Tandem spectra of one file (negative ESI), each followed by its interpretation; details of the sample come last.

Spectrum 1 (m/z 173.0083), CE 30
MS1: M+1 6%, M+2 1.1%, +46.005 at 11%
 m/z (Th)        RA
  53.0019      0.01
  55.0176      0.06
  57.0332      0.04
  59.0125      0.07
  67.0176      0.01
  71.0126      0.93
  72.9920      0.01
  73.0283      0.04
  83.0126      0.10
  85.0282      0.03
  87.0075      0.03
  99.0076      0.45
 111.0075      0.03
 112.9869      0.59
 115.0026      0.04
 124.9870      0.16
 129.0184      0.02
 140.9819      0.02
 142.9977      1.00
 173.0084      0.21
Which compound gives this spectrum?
Level 2: Dehydroascorbic acid | C6H6O6 | [M-H]- | O=C1OC(C(O)CO)C(=O)C1=O. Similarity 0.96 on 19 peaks. tR 4.2 min.
Annotated peaks: m/z 53.0019 C3HO-; m/z 55.0176 C3H3O-; m/z 57.0332 C3H5O-; m/z 59.0125 C2H3O2- acetate or sugar cross-ring ion; m/z 67.0176 C4H3O-; m/z 71.0126 C3H3O2-; m/z 72.9920 C2HO3-; m/z 73.0283 C3H5O2- loss of C3O4; m/z 83.0126 C4H3O2- loss of C2H2O4; m/z 85.0282 C4H5O2- loss of C2O4; m/z 87.0075 C3H3O3- loss of C3H2O3; m/z 99.0076 C4H3O3- loss of C2H2O3; m/z 111.0075 C5H3O3- loss of CH2O3; m/z 112.9869 C4HO4- (piece *C1OC(=O)C(=O)C1=O); m/z 115.0026 C4H3O4- loss of C2H2O2; m/z 129.0184 C5H5O4- loss of CO2; m/z 142.9977 C5H3O5- loss of CH2O; m/z 173.0084 C6H5O6- (precursor)

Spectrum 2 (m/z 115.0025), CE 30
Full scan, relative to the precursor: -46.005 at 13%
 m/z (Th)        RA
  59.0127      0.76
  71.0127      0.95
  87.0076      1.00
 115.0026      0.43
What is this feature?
Ion formula C4H3O4-; adduct and structure open. Estimated probability 0.92. tR 4.2 min.
Annotated peaks: m/z 59.0127 C2H3O2- loss of C2O2; m/z 71.0127 C3H3O2- loss of CO2; m/z 87.0076 C3H3O3- loss of CO; m/z 115.0026 C4H3O4- (precursor)

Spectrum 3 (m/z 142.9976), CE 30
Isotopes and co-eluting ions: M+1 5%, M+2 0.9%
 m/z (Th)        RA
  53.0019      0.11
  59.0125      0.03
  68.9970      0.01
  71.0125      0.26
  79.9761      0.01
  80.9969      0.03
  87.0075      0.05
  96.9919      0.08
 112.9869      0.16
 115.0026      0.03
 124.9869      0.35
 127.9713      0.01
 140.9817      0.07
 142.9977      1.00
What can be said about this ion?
Ion formula C5H3O5-; adduct and structure open. Estimated probability 1.00. tR 4.2 min.
Annotated peaks: m/z 53.0019 C3HO- loss of C2H2O4; m/z 59.0125 C2H3O2- loss of C3O3; m/z 71.0125 C3H3O2- loss of C2O3; m/z 80.9969 C4HO2- loss of CH2O3; m/z 87.0075 C3H3O3- loss of C2O2; m/z 96.9919 C4HO3- loss of CH2O2; m/z 112.9869 C4HO4- loss of CH2O; m/z 115.0026 C4H3O4- loss of CO; m/z 142.9977 C5H3O5- (precursor)

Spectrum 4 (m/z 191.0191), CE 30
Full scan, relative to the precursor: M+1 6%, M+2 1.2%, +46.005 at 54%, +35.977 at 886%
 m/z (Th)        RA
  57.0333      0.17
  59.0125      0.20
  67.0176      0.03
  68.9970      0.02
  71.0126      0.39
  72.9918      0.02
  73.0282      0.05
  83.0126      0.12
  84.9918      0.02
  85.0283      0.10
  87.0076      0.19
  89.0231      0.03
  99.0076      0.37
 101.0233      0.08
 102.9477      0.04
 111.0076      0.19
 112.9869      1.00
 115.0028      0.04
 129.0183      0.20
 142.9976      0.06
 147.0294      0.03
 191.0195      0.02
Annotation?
Level 3: related to the [M-H]- ion of Dehydroascorbic acid, O=C1OC(C(O)CO)C(=O)C1=O, with +H2O (+18.0106 Da). Ion formula C6H7O7-. The formula is firmer than the structure. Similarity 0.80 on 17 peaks. tR 4.2 min.
Annotated peaks: m/z 57.0333 C3H5O-; m/z 59.0125 C2H3O2-; m/z 67.0176 C4H3O-; m/z 68.9970 C3HO2-; m/z 71.0126 C3H3O2-; m/z 72.9918 C2HO3-; m/z 73.0282 C3H5O2-; m/z 83.0126 C4H3O2-; m/z 84.9918 C3HO3-; m/z 85.0283 C4H5O2-; m/z 87.0076 C3H3O3-; m/z 89.0231 C3H5O3-; m/z 99.0076 C4H3O3- loss of C2H4O4; m/z 101.0233 C4H5O3- loss of C2H2O4; m/z 111.0076 C5H3O3- loss of CH4O4; m/z 112.9869 C4HO4- loss of C2H6O3; m/z 115.0028 C4H3O4- loss of C2H4O3; m/z 129.0183 C5H5O4- loss of CH2O3; m/z 142.9976 C5H3O5- loss of CH4O2; m/z 147.0294 C5H7O5- loss of CO2; m/z 191.0195 C6H7O7- (precursor)

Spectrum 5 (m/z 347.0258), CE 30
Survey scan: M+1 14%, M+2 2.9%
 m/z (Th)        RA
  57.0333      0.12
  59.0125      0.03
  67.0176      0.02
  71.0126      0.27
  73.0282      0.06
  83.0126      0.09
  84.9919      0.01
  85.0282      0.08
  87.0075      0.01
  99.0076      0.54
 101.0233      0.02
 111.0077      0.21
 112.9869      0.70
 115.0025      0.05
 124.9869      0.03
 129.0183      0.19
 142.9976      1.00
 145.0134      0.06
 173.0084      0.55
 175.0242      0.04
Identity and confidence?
Ion formula C12H11O12-; adduct and structure open. Estimated probability 0.99. tR 4.2 min.
Annotated peaks: m/z 57.0333 C3H5O-; m/z 71.0126 C3H3O2-; m/z 73.0282 C3H5O2-; m/z 83.0126 C4H3O2-; m/z 85.0282 C4H5O2-; m/z 99.0076 C4H3O3-; m/z 111.0077 C5H3O3-; m/z 112.9869 C4HO4-; m/z 115.0025 C4H3O4-; m/z 129.0183 C5H5O4-; m/z 142.9976 C5H3O5-; m/z 145.0134 C5H5O5-; m/z 173.0084 C6H5O6-

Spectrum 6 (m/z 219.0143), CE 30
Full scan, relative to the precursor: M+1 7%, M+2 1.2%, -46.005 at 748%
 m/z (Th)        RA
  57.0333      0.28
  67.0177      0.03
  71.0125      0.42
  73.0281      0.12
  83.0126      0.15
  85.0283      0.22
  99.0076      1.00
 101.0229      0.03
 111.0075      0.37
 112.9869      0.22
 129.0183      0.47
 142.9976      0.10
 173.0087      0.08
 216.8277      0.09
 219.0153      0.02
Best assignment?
Ion formula C7H7O8-; adduct and structure open. Estimated probability 0.99. tR 4.2 min.
Annotated peaks: m/z 57.0333 C3H5O-; m/z 71.0125 C3H3O2-; m/z 73.0281 C3H5O2-; m/z 83.0126 C4H3O2-; m/z 85.0283 C4H5O2-; m/z 99.0076 C4H3O3-; m/z 111.0075 C5H3O3-; m/z 112.9869 C4HO4-; m/z 129.0183 C5H5O4- loss of C2H2O4; m/z 142.9976 C5H3O5- loss of C2H4O3; m/z 173.0087 C6H5O6- loss of CH2O2

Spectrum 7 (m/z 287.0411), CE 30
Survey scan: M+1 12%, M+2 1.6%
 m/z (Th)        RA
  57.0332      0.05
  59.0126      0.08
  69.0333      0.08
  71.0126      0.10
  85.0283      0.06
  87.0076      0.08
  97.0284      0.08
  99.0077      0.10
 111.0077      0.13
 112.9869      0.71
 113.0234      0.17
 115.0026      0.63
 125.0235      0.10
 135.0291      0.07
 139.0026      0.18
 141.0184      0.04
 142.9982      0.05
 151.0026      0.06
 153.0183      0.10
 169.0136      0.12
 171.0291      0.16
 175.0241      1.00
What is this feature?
Best ion formula, uncertain: C11H11O9-. Estimated probability 0.81. tR 4.3 min.
Annotated peaks: m/z 57.0332 C3H5O-; m/z 59.0126 C2H3O2-; m/z 69.0333 C4H5O-; m/z 71.0126 C3H3O2-; m/z 85.0283 C4H5O2-; m/z 87.0076 C3H3O3-; m/z 97.0284 C5H5O2-; m/z 99.0077 C4H3O3-; m/z 111.0077 C5H3O3-; m/z 112.9869 C4HO4-; m/z 113.0234 C5H5O3-; m/z 115.0026 C4H3O4-; m/z 125.0235 C6H5O3-; m/z 135.0291 C4H7O5-; m/z 141.0184 C6H5O4-; m/z 142.9982 C5H3O5-; m/z 153.0183 C7H5O4-; m/z 169.0136 C7H5O5-; m/z 171.0291 C7H7O5-; m/z 175.0241 C6H7O6-

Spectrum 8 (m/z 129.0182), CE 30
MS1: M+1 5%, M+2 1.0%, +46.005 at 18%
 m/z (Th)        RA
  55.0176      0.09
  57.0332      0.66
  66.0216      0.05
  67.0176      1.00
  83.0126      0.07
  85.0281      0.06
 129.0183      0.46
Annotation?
Ion formula C5H5O4-; adduct and structure open. Estimated probability 1.00. tR 4.3 min.
Annotated peaks: m/z 55.0176 C3H3O- loss of C2H2O3; m/z 57.0332 C3H5O- loss of C2O3; m/z 67.0176 C4H3O- loss of CH2O3; m/z 83.0126 C4H3O2- loss of CH2O2; m/z 85.0281 C4H5O2- loss of CO2; m/z 129.0183 C5H5O4- (precursor)

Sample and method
Species: Arabidopsis thaliana
Mass spectrometer: Thermo Q Exactive HF hybrid Orbitrap
Preparation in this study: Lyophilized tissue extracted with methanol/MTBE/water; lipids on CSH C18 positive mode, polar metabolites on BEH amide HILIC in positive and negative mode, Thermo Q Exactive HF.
Method: HILIC amide, negative mode
Material: plant tissue
Project: Arabidopsis Nit1 knockout metabolomics
